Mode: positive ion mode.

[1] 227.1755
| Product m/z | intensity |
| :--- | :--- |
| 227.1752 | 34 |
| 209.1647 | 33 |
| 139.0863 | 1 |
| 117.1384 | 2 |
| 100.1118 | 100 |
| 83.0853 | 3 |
The ion is C12H23N2O2+. (p = 1.00). RT 204 s.
Peak formulas, by exact mass: 100.1118 = C6H14N+; 209.1647 = C12H21N2O+; 227.1752 = C12H23N2O2+ (precursor)

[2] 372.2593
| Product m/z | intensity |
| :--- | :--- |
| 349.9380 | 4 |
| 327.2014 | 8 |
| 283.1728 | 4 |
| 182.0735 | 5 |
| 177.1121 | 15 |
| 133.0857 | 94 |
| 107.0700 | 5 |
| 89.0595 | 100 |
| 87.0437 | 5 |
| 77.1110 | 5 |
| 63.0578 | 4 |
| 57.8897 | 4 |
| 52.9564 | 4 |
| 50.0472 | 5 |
Ion C16H38NO8+, likely [M+NH4]+ of C16H34O8; structure open. (p = 0.98). RT 240 s.
Ranked candidates for C16H34O8 [M+NH4]+: CCOCCOCCOCCOCCOCCOCCOCCO: 0.30; none of these: 0.70
Peak formulas, by exact mass: 87.0437 = C4H7O2+; 89.0595 = C4H9O2+; 107.0700 = C4H11O3+; 133.0857 = C6H13O3+; 177.1121 = C8H17O4+; 327.2014 = C14H31O8+

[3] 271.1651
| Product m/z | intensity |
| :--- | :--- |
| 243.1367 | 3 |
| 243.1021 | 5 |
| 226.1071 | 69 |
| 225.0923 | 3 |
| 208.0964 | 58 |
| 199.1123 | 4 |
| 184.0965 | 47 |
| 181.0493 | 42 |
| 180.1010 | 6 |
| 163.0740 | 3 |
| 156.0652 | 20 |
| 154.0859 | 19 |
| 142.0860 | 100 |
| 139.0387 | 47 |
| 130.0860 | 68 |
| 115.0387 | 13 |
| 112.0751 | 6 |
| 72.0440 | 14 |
The ion is C13H23N2O4+. (p = 0.95). RT 219 s.
Ranked candidates for C13H22N2O4 [M+H]+: 2,4-diacetyl-N,N'-diethylpentanediamide, CCNC(=O)C(CC(C(C)=O)C(=O)NCC)C(C)=O: 0.06; CN(C)C(=O)CC(=O)CCCC(=O)CC(=O)N(C)C (in silico): 0.06; none of these: 0.88
Peak formulas, by exact mass: 72.0440 = C3H6NO+; 112.0751 = C6H10NO+; 115.0387 = C5H7O3+; 130.0860 = C6H12NO2+; 139.0387 = C7H7O3+; 142.0860 = C7H12NO2+; 154.0859 = C8H12NO2+; 156.0652 = C7H10NO3+; 180.1010 = C10H14NO2+; 184.0965 = C9H14NO3+; 208.0964 = C11H14NO3+; 226.1071 = C11H16NO4+

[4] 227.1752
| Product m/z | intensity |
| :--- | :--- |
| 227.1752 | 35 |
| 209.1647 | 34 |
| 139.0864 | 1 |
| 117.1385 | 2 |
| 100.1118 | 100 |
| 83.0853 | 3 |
The ion is C12H23N2O2+. (p = 1.00). RT 195 s.
Peak formulas, by exact mass: 100.1118 = C6H14N+; 209.1647 = C12H21N2O+; 227.1752 = C12H23N2O2+ (precursor)

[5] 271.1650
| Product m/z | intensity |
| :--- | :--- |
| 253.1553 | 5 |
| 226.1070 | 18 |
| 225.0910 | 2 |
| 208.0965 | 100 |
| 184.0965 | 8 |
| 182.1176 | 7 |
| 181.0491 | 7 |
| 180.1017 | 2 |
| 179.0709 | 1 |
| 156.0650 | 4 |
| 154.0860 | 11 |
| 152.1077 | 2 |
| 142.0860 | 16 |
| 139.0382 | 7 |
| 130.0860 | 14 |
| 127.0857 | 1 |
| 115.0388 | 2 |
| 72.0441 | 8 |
Ion C13H23N2O4+, likely [M+H]+ of C13H22N2O4; structure open. (p = 0.74). RT 195 s.
Peak formulas, by exact mass: 72.0441 = C3H6NO+; 130.0860 = C6H12NO2+; 139.0382 = C7H7O3+; 142.0860 = C7H12NO2+; 154.0860 = C8H12NO2+; 182.1176 = C10H16NO2+; 184.0965 = C9H14NO3+; 208.0965 = C11H14NO3+; 226.1070 = C11H16NO4+

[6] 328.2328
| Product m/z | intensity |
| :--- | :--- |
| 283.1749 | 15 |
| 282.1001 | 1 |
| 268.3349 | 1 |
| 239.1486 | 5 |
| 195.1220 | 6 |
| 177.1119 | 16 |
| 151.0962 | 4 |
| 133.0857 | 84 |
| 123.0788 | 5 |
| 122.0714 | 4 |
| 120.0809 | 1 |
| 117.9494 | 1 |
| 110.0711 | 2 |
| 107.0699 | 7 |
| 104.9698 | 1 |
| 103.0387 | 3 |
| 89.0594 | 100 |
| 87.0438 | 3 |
Ion C14H34NO7+, likely [M+NH4]+ of C14H30O7; structure open. Likely class: Organooxygen compounds. (p = 0.95). RT 207 s.
Ranked candidates for C14H30O7 [M+NH4]+: CCOCCOCCOCCOCCOCCOCCO: 0.48; CCC(O)COCCOCCOCCOCCOCCO: 0.03; none of these: 0.49
Peak formulas, by exact mass: 89.0594 = C4H9O2+; 107.0699 = C4H11O3+; 133.0857 = C6H13O3+; 177.1119 = C8H17O4+; 195.1220 = C8H19O5+; 239.1486 = C10H23O6+; 283.1749 = C12H27O7+

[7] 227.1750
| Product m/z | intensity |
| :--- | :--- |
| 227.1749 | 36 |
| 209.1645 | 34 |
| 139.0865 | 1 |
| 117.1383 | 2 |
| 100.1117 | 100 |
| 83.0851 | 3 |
The ion is C12H23N2O2+. (p = 1.00). RT 194 s.
Peak formulas, by exact mass: 100.1117 = C6H14N+; 209.1645 = C12H21N2O+; 227.1749 = C12H23N2O2+ (precursor)

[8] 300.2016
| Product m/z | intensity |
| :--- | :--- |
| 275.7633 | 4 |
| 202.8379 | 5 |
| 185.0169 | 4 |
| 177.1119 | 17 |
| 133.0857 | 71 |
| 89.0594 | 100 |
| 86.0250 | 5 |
Best structure, with high confidence: Hexaethylene glycol, OCCOCCOCCOCCOCCOCCO (C12H26O7, [M+NH4]+). (p = 0.91). RT 222 s.
Ranked candidates for C12H26O7 [M+NH4]+: Hexaethylene glycol, OCCOCCOCCOCCOCCOCCO: 0.91; none of these: 0.09
Peak formulas, by exact mass: 89.0594 = C4H9O2+ (*CCOCCO); 133.0857 = C6H13O3+ (*CCOCCOCCO)

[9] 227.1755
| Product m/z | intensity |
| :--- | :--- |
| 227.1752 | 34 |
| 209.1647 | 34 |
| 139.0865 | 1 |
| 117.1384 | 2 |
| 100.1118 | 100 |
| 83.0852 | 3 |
The ion is C12H23N2O2+. (p = 1.00). RT 203 s.
Peak formulas, by exact mass: 100.1118 = C6H14N+; 209.1647 = C12H21N2O+; 227.1752 = C12H23N2O2+ (precursor)

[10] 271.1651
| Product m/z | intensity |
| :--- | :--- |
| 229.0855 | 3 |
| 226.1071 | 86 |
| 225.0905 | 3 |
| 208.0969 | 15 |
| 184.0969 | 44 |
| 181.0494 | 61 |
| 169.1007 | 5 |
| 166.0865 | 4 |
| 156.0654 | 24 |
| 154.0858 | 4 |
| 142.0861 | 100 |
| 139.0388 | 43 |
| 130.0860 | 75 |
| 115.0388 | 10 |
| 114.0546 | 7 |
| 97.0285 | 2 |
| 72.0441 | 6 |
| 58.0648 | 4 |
The ion is C13H23N2O4+. (p = 0.95). RT 230 s.
Ranked candidates for C13H22N2O4 [M+H]+: 2,4-diacetyl-N,N'-diethylpentanediamide, CCNC(=O)C(CC(C(C)=O)C(=O)NCC)C(C)=O: 0.06; CN(C)C(=O)CC(=O)CCCC(=O)CC(=O)N(C)C (in silico): 0.06; none of these: 0.88
Peak formulas, by exact mass: 58.0648 = C3H8N+; 72.0441 = C3H6NO+; 114.0546 = C5H8NO2+; 115.0388 = C5H7O3+; 130.0860 = C6H12NO2+; 139.0388 = C7H7O3+; 142.0861 = C7H12NO2+; 156.0654 = C7H10NO3+; 166.0865 = C9H12NO2+; 184.0969 = C9H14NO3+; 208.0969 = C11H14NO3+; 226.1071 = C11H16NO4+

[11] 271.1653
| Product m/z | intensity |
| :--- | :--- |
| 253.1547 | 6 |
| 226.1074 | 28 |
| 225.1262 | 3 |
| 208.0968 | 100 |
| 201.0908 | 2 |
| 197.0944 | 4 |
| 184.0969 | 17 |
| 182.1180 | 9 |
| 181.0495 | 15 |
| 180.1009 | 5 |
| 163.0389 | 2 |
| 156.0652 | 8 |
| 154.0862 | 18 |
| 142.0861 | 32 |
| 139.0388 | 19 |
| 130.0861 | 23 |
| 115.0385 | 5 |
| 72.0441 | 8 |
The ion is C13H23N2O4+. (p = 0.95). RT 204 s.
Ranked candidates for C13H22N2O4 [M+H]+: 2,4-diacetyl-N,N'-diethylpentanediamide, CCNC(=O)C(CC(C(C)=O)C(=O)NCC)C(C)=O: 0.06; CN(C)C(=O)CC(=O)CCCC(=O)CC(=O)N(C)C (in silico): 0.06; none of these: 0.88
Peak formulas, by exact mass: 72.0441 = C3H6NO+; 115.0385 = C5H7O3+; 130.0861 = C6H12NO2+; 139.0388 = C7H7O3+; 142.0861 = C7H12NO2+; 154.0862 = C8H12NO2+; 156.0652 = C7H10NO3+; 180.1009 = C10H14NO2+; 182.1180 = C10H16NO2+; 184.0969 = C9H14NO3+; 208.0968 = C11H14NO3+; 226.1074 = C11H16NO4+; 253.1547 = C13H21N2O3+

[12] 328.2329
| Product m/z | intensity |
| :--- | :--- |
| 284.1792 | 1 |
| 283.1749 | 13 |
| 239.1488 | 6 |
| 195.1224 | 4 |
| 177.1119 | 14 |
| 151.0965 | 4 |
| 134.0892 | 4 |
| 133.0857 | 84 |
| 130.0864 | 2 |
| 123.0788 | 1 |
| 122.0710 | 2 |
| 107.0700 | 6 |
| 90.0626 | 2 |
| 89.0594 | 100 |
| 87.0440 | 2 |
Ion C14H34NO7+, likely [M+NH4]+ of C14H30O7; structure open. Likely class: Organooxygen compounds. (p = 0.95). RT 225 s.
Ranked candidates for C14H30O7 [M+NH4]+: CCOCCOCCOCCOCCOCCOCCO: 0.48; CCC(O)COCCOCCOCCOCCOCCO: 0.03; none of these: 0.49
Peak formulas, by exact mass: 89.0594 = C4H9O2+; 107.0700 = C4H11O3+; 133.0857 = C6H13O3+; 177.1119 = C8H17O4+; 195.1224 = C8H19O5+; 239.1488 = C10H23O6+; 283.1749 = C12H27O7+

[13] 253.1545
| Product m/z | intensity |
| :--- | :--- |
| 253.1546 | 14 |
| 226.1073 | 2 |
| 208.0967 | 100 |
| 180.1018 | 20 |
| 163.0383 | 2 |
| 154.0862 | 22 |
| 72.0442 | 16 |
Ion C13H21N2O3+, likely [M+H]+ of C13H20N2O3; structure open. (p = 0.76). RT 211 s.
Ranked candidates for C13H20N2O3 [M+H]+: COc1ccc(OC(=O)N(C)C)c(CN(C)C)c1: 0.06; COc1ccc(CN(C)C)c(OC(=O)N(C)C)c1: 0.04; none of these: 0.90
Peak formulas, by exact mass: 72.0442 = C3H6NO+; 154.0862 = C8H12NO2+; 180.1018 = C10H14NO2+; 208.0967 = C11H14NO3+; 253.1546 = C13H21N2O3+ (precursor)

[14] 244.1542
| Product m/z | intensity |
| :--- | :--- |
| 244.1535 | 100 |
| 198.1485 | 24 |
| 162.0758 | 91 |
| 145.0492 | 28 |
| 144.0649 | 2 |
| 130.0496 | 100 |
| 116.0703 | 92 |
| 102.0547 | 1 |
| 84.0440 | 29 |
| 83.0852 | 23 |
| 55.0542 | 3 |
The ion is C12H22NO4+. Likely class: Carboxylic acids and derivatives. (p = 1.00). RT 193 s.
Peak formulas, by exact mass: 83.0852 = C6H11+; 84.0440 = C4H6NO+; 116.0703 = C5H10NO2+; 130.0496 = C5H8NO3+; 145.0492 = C6H9O4+; 162.0758 = C6H12NO4+; 198.1485 = C11H20NO2+; 244.1535 = C12H22NO4+ (precursor)

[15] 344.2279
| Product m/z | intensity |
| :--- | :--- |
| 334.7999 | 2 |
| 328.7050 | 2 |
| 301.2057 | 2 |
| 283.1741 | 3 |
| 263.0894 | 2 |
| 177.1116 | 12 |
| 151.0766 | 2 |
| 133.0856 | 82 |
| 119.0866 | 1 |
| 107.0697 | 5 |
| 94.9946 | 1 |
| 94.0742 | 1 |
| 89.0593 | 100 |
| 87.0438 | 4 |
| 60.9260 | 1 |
Best structure, with high confidence: heptaethylene glycol, OCCOCCOCCOCCOCCOCCOCCO (C14H30O8, [M+NH4]+). Likely class: Organooxygen compounds. (p = 0.94). RT 243 s.
Ranked candidates for C14H30O8 [M+NH4]+: heptaethylene glycol, OCCOCCOCCOCCOCCOCCOCCO: 0.94; none of these: 0.06
Peak formulas, by exact mass: 87.0438 = C4H7O2+; 89.0593 = C4H9O2+ (*CCOCCO); 107.0697 = C4H11O3+ (*OCCOCCO); 133.0856 = C6H13O3+ (*CCOCCOCCO); 177.1116 = C8H17O4+ (*CCOCCOCCOCCO)

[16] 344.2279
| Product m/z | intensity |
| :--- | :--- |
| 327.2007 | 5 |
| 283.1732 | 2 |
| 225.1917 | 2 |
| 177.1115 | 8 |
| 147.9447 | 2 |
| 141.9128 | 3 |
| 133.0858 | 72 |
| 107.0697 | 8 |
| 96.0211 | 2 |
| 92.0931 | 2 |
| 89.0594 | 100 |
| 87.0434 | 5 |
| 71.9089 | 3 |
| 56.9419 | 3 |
Best structure, with high confidence: heptaethylene glycol, OCCOCCOCCOCCOCCOCCOCCO (C14H30O8, [M+NH4]+). (p = 0.95). RT 242 s.
Ranked candidates for C14H30O8 [M+NH4]+: heptaethylene glycol, OCCOCCOCCOCCOCCOCCOCCO: 0.95; none of these: 0.05
Peak formulas, by exact mass: 87.0434 = C4H7O2+; 89.0594 = C4H9O2+ (*CCOCCO); 107.0697 = C4H11O3+ (*OCCOCCO); 133.0858 = C6H13O3+ (*CCOCCOCCO); 177.1115 = C8H17O4+ (*CCOCCOCCOCCO); 327.2007 = C14H31O8+

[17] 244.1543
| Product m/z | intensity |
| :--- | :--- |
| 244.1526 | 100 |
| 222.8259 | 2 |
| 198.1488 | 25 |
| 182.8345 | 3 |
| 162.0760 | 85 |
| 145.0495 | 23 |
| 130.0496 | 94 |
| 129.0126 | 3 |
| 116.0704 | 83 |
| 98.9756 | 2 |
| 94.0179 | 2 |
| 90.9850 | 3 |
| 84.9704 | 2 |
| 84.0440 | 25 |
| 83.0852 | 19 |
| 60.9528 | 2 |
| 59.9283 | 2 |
The ion is C12H22NO4+. (p = 1.00). RT 202 s.
Peak formulas, by exact mass: 83.0852 = C6H11+; 84.0440 = C4H6NO+; 116.0704 = C5H10NO2+; 130.0496 = C5H8NO3+; 145.0495 = C6H9O4+; 162.0760 = C6H12NO4+; 198.1488 = C11H20NO2+; 244.1526 = C12H22NO4+ (precursor)

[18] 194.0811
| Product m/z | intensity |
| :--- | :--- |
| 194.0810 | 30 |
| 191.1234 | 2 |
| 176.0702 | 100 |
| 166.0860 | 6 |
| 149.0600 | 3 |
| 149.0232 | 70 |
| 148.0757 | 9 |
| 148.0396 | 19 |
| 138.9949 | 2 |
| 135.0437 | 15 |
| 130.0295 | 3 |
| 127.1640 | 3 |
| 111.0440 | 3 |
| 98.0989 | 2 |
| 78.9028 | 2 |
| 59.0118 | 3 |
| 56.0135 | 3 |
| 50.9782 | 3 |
Ion C10H12NO3+, likely [M+H]+ of C10H11NO3; structure open. (p = 0.92). RT 222 s.
Ranked candidates for C10H11NO3 [M+H]+: 2-(dimethylcarbamoyl)benzoic acid, CN(C)C(=O)c1ccccc1C(=O)O: 0.10; 2-(ethylcarbamoyl)benzoic acid, CCNC(=O)c1ccccc1C(=O)O (in silico): 0.07; none of these: 0.83
Peak formulas, by exact mass: 135.0437 = C8H7O2+; 148.0396 = C8H6NO2+; 148.0757 = C9H10NO+; 149.0232 = C8H5O3+; 166.0860 = C9H12NO2+; 176.0702 = C10H10NO2+; 194.0810 = C10H12NO3+ (precursor)

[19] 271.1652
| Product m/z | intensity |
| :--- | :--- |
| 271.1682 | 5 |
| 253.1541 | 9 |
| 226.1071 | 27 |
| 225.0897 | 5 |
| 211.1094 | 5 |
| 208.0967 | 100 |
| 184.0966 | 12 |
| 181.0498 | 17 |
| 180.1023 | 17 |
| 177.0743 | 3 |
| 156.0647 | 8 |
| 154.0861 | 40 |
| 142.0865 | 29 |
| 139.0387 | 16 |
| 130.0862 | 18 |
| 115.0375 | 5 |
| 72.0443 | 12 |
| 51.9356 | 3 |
The ion is C13H23N2O4+. (p = 0.95). RT 226 s.
Ranked candidates for C13H22N2O4 [M+H]+: 2,4-diacetyl-N,N'-diethylpentanediamide, CCNC(=O)C(CC(C(C)=O)C(=O)NCC)C(C)=O: 0.06; CN(C)C(=O)CC(=O)CCCC(=O)CC(=O)N(C)C (in silico): 0.06; none of these: 0.88
Peak formulas, by exact mass: 72.0443 = C3H6NO+; 130.0862 = C6H12NO2+; 139.0387 = C7H7O3+; 142.0865 = C7H12NO2+; 154.0861 = C8H12NO2+; 156.0647 = C7H10NO3+; 180.1023 = C10H14NO2+; 184.0966 = C9H14NO3+; 208.0967 = C11H14NO3+; 226.1071 = C11H16NO4+; 253.1541 = C13H21N2O3+

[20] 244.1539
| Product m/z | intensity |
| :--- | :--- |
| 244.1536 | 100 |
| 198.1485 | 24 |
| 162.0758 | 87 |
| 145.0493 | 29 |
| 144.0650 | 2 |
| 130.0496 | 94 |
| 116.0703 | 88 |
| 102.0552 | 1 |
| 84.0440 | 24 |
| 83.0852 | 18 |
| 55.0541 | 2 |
The ion is C12H22NO4+. (p = 1.00). RT 193 s.
Peak formulas, by exact mass: 83.0852 = C6H11+; 84.0440 = C4H6NO+; 116.0703 = C5H10NO2+; 130.0496 = C5H8NO3+; 145.0493 = C6H9O4+; 162.0758 = C6H12NO4+; 198.1485 = C11H20NO2+; 244.1536 = C12H22NO4+ (precursor)

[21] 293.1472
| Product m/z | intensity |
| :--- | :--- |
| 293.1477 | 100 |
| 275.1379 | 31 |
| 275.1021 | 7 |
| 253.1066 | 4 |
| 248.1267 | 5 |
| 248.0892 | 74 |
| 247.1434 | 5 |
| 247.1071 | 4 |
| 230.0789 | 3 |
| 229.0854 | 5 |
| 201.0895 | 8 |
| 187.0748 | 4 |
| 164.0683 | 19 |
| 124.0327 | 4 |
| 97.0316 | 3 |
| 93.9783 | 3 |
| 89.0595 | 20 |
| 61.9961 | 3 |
The ion is C13H22N2NaO4+. This ion alone may not settle the call. (p = 0.93). RT 217 s.
Peak formulas, by exact mass: 89.0595 = C4H9O2+; 164.0683 = C7H11NNaO2+; 187.0748 = C12H11O2+; 248.0892 = C11H15NNaO4+; 293.1477 = C13H22N2NaO4+ (precursor)

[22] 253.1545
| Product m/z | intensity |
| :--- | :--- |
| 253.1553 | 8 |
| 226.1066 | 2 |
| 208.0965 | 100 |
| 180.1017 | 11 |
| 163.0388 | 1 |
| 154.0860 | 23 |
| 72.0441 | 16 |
Ion C13H21N2O3+, likely [M+H]+ of C13H20N2O3; structure open. (p = 0.76). RT 200 s.
Ranked candidates for C13H20N2O3 [M+H]+: COc1ccc(OC(=O)N(C)C)c(CN(C)C)c1: 0.06; COc1ccc(CN(C)C)c(OC(=O)N(C)C)c1: 0.04; none of these: 0.90
Peak formulas, by exact mass: 72.0441 = C3H6NO+; 154.0860 = C8H12NO2+; 180.1017 = C10H14NO2+; 208.0965 = C11H14NO3+; 253.1553 = C13H21N2O3+ (precursor)

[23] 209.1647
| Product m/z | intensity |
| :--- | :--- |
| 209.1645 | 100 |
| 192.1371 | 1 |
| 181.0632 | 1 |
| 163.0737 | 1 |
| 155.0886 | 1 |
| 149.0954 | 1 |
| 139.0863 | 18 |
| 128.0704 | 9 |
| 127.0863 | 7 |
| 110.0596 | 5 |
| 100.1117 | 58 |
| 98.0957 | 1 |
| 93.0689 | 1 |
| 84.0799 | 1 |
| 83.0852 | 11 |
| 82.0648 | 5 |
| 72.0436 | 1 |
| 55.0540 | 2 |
The ion is C12H21N2O+. (p = 1.00). RT 210 s.
Peak formulas, by exact mass: 82.0648 = C5H8N+; 83.0852 = C6H11+; 100.1117 = C6H14N+; 110.0596 = C6H8NO+; 127.0863 = C6H11N2O+; 139.0863 = C7H11N2O+; 209.1645 = C12H21N2O+ (precursor)

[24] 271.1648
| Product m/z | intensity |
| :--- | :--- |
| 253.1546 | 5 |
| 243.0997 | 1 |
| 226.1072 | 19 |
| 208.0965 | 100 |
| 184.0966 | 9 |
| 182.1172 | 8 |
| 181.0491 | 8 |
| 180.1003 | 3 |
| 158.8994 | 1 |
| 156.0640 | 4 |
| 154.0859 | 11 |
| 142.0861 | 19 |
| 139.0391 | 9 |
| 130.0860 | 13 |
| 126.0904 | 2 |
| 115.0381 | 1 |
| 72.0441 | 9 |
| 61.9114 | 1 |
Ion C13H23N2O4+, likely [M+H]+ of C13H22N2O4; structure open. (p = 0.74). RT 194 s.
Peak formulas, by exact mass: 72.0441 = C3H6NO+; 130.0860 = C6H12NO2+; 139.0391 = C7H7O3+; 142.0861 = C7H12NO2+; 154.0859 = C8H12NO2+; 182.1172 = C10H16NO2+; 184.0966 = C9H14NO3+; 208.0965 = C11H14NO3+; 226.1072 = C11H16NO4+; 253.1546 = C13H21N2O3+

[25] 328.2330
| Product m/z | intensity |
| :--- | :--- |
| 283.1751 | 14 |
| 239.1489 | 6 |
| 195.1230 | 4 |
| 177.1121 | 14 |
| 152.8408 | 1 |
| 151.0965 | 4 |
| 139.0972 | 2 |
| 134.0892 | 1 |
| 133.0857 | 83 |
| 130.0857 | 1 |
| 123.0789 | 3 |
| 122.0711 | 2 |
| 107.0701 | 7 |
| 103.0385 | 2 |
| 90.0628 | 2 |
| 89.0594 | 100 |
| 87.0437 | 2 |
Ion C14H34NO7+, likely [M+NH4]+ of C14H30O7; structure open. (p = 0.95). RT 216 s.
Ranked candidates for C14H30O7 [M+NH4]+: CCOCCOCCOCCOCCOCCOCCO: 0.48; CCC(O)COCCOCCOCCOCCOCCO: 0.03; none of these: 0.49
Peak formulas, by exact mass: 89.0594 = C4H9O2+; 107.0701 = C4H11O3+; 133.0857 = C6H13O3+; 177.1121 = C8H17O4+; 195.1230 = C8H19O5+; 239.1489 = C10H23O6+; 283.1751 = C12H27O7+

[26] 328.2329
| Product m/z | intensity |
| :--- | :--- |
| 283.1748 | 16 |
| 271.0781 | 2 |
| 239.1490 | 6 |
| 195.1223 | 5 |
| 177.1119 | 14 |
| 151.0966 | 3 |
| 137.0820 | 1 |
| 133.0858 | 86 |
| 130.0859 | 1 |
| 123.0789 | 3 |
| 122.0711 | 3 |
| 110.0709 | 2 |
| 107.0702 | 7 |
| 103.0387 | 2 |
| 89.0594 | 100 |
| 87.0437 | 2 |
Ion C14H34NO7+, likely [M+NH4]+ of C14H30O7; structure open. (p = 0.95). RT 205 s.
Ranked candidates for C14H30O7 [M+NH4]+: CCOCCOCCOCCOCCOCCOCCO: 0.48; CCC(O)COCCOCCOCCOCCOCCO: 0.03; none of these: 0.49
Peak formulas, by exact mass: 89.0594 = C4H9O2+; 107.0702 = C4H11O3+; 133.0858 = C6H13O3+; 177.1119 = C8H17O4+; 195.1223 = C8H19O5+; 239.1490 = C10H23O6+; 283.1748 = C12H27O7+

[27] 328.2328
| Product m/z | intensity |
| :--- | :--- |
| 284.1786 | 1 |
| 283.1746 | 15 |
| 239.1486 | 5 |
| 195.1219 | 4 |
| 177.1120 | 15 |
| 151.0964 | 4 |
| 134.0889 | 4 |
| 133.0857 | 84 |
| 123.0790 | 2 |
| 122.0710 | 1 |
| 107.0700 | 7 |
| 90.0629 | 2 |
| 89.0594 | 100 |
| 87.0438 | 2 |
Ion C14H34NO7+, likely [M+NH4]+ of C14H30O7; structure open. (p = 0.95). RT 223 s.
Ranked candidates for C14H30O7 [M+NH4]+: CCOCCOCCOCCOCCOCCOCCO: 0.48; CCC(O)COCCOCCOCCOCCOCCO: 0.03; none of these: 0.49
Peak formulas, by exact mass: 89.0594 = C4H9O2+; 107.0700 = C4H11O3+; 133.0857 = C6H13O3+; 177.1120 = C8H17O4+; 195.1219 = C8H19O5+; 239.1486 = C10H23O6+; 283.1746 = C12H27O7+

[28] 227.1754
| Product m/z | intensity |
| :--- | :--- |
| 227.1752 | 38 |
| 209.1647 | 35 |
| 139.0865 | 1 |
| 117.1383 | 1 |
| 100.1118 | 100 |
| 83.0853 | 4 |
The ion is C12H23N2O2+. (p = 1.00). RT 213 s.
Peak formulas, by exact mass: 100.1118 = C6H14N+; 209.1647 = C12H21N2O+; 227.1752 = C12H23N2O2+ (precursor)

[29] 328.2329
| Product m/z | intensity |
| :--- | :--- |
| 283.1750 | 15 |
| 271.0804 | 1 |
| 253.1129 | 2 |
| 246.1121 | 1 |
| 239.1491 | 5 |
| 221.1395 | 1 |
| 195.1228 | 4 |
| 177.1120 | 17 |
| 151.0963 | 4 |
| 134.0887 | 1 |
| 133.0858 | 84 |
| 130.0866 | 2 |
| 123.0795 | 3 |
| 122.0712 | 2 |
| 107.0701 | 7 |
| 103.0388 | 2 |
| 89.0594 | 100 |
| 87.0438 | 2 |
Ion C14H34NO7+, likely [M+NH4]+ of C14H30O7; structure open. (p = 0.95). RT 214 s.
Ranked candidates for C14H30O7 [M+NH4]+: CCOCCOCCOCCOCCOCCOCCO: 0.48; CCC(O)COCCOCCOCCOCCOCCO: 0.03; none of these: 0.49
Peak formulas, by exact mass: 89.0594 = C4H9O2+; 107.0701 = C4H11O3+; 133.0858 = C6H13O3+; 151.0963 = C6H15O4+; 177.1120 = C8H17O4+; 195.1228 = C8H19O5+; 239.1491 = C10H23O6+; 283.1750 = C12H27O7+

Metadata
Source given for the study: environmental samples
MS platform: Q Exactive
Study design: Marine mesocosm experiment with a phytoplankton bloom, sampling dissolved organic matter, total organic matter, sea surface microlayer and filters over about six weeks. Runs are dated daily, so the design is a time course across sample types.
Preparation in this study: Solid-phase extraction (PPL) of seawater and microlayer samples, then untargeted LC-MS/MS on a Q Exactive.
Setting: seaspray mesocosm
Extract: solid-phase extraction (PPL)
Material: sea surface microlayer
Title: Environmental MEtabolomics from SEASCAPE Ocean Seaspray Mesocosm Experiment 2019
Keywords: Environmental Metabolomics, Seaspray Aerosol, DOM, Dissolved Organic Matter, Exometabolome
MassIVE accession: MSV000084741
